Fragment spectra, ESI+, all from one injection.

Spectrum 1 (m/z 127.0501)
strong (>30%): 127.0499 [C5H7N2O2+ precursor]
medium (5-30%): 70.0287 [C3H4NO+] 84.0443 [C4H6NO+] 95.0238 [C4H3N2O+] 109.0395 [C5H5N2O+] 110.0235 [C5H4NO2+]
weak (<5%): 53.0388 [C4H5+] 54.0340 [C3H4N+] 55.9346 56.0496 [C3H6N+] 81.0332 81.0697 82.0286 [C4H4NO+] 82.0650 85.0284 [C4H5O2+] 85.0647 99.0440 109.0284
Annotation: The ion is C5H7N2O2+. Likely class: Diazines. Eluted at 1.3 min.

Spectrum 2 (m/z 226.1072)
strong (>30%): 126.0547 [C6H8NO2+] 226.1067 [C11H16NO4+ precursor]
medium (5-30%): 55.0544 [C4H7+] 82.0649 [C5H8N+] 83.0489 [C5H7O+] 101.0595 [C5H9O2+] 108.0441 [C6H6NO+] 127.0387 [C6H7O3+] 208.0958 [C11H14NO3+]
weak (<5%): 59.0493 [C3H7O+] 94.0730 100.0754 [C5H10NO+] 110.0712 138.0913 166.0857 [C9H12NO2+] 180.0651 [C9H10NO3+] 180.1016 208.0596
Annotation: The ion is C11H16NO4+. Eluted at 1.5 min.

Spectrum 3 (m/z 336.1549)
strong (>30%): 258.1227 [C14H16N3O2+] 276.1336 [C14H18N3O3+] 318.1444 [C16H20N3O4+] 336.1541 [C16H22N3O5+ precursor]
medium (5-30%): 55.0544 [C4H7+] 70.0650 [C4H8N+] 84.0806 [C5H10N+] 146.0713 [C8H8N3+] 160.0868 [C9H10N3+] 212.1178 [C13H14N3+] 230.1282 [C13H16N3O+] 240.1128 [C14H14N3O+] 246.1230 [C13H16N3O2+] 254.1273 272.1382 [C15H18N3O2+] 282.1233 [C16H16N3O2+] 300.1345 [C16H18N3O3+] 306.1442 [C15H20N3O4+]
Annotation: Tentative composition C16H22N3O5+. Eluted at 3.2 min.

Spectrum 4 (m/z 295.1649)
strong (>30%): 195.1126 [C10H15N2O2+] 295.1647 [C15H23N2O4+ precursor]
medium (5-30%): 55.0544 [C4H7+] 83.0490 [C5H7O+] 84.0442 [C4H6NO+] 95.0602 [C5H7N2+] 101.0596 [C5H9O2+] 120.0807 [C8H10N+] 133.0759 [C8H9N2+] 136.0755 [C8H10NO+] 166.0860 [C9H12NO2+]
weak (<5%): 59.0492 [C3H7O+] 86.0964 [C5H12N+] 107.0490 [C7H7O+] 121.0758 [C7H9N2+] 177.1019 [C10H13N2O+] 206.1173 [C12H16NO2+] 278.1744
Annotation: Tentative composition C15H23N2O4+. Eluted at 3.5 min.

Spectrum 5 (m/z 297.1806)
strong (>30%): 297.1801 [C15H25N2O4+ precursor]
medium (5-30%): 55.0544 [C4H7+] 80.0493 [C5H6N+] 97.0758 [C5H9N2+] 101.0597 [C5H9O2+] 180.1016 [C10H14NO2+] 197.1279 [C10H17N2O2+]
weak (<5%): 70.0650 [C4H8N+] 82.0650 [C5H8N+] 83.0491 [C5H7O+] 84.0805 [C5H10N+] 98.0599 [C5H8NO+] 107.0488 [C7H7O+] 110.0597 [C6H8NO+] 136.0389 [C7H6NO2+] 179.1179 [C10H15N2O+] 234.0758 279.1681
Annotation: Tentative composition C15H25N2O4+. This ion alone may not settle the call. Eluted at 3.7 min.

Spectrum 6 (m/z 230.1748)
strong (>30%): 55.0544 [C4H7+] 100.0755 [C5H10NO+] 101.0595 [C5H9O2+] 212.1640 [C12H22NO2+] 230.1744 [C12H24NO3+ precursor]
medium (5-30%): 56.0495 [C3H6N+] 59.0493 [C3H7O+] 67.0542 [C5H7+] 69.0698 [C5H9+] 83.0491 [C5H7O+] 95.0853 [C7H11+] 112.0757 [C6H10NO+] 130.1225 [C7H16NO+] 135.1169 [C10H15+] 168.1384 [C10H18NO+] 184.0417 184.0951
weak (<5%): 184.1323 [C10H18NO2+]
Annotation: The ion is C12H24NO3+. Eluted at 4.1 min.

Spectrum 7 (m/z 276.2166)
strong (>30%): 258.2058 [C14H28NO3+] 276.2163 [C14H30NO4+ precursor]
medium (5-30%): 55.0544 [C4H7+] 56.0496 [C3H6N+] 67.0542 [C5H7+] 69.0698 [C5H9+] 71.0492 [C4H7O+] 81.0697 [C6H9+] 83.0491 [C5H7O+] 100.0756 [C5H10NO+] 101.0596 [C5H9O2+] 118.0857 [C5H12NO2+] 138.0915 [C8H12NO+] 140.1427 [C9H18N+] 141.1272 [C9H17O+] 158.1542 [C9H20NO+] 174.1123 [C8H16NO3+] 240.1954 [C14H26NO2+]
Annotation: Likely formula C14H29NO4 ([M+H]+, ion C14H30NO4+). Eluted at 4.2 min.

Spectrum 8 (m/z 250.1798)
strong (>30%): 55.0544 [C4H7+] 150.1275 [C10H16N+] 250.1796 [C15H24NO2+ precursor]
medium (5-30%): 59.0493 [C3H7O+] 83.0490 [C5H7O+] 93.0571 101.0595 [C5H9O2+]
weak (<5%): 166.0493 222.1116
Annotation: The ion is C15H24NO2+. Eluted at 4.2 min.

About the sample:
Organism or sample type: Mus musculus
MS platform: Q Exactive
Preparation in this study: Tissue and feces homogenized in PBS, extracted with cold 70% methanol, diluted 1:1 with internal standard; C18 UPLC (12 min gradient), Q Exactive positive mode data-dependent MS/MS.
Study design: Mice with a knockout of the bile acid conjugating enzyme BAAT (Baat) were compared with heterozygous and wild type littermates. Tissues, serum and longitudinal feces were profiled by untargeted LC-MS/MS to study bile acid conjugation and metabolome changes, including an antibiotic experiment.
Genotype: wild type
Extract: 70% methanol
Material: feces
Study: BAAT knockout mouse metabolome
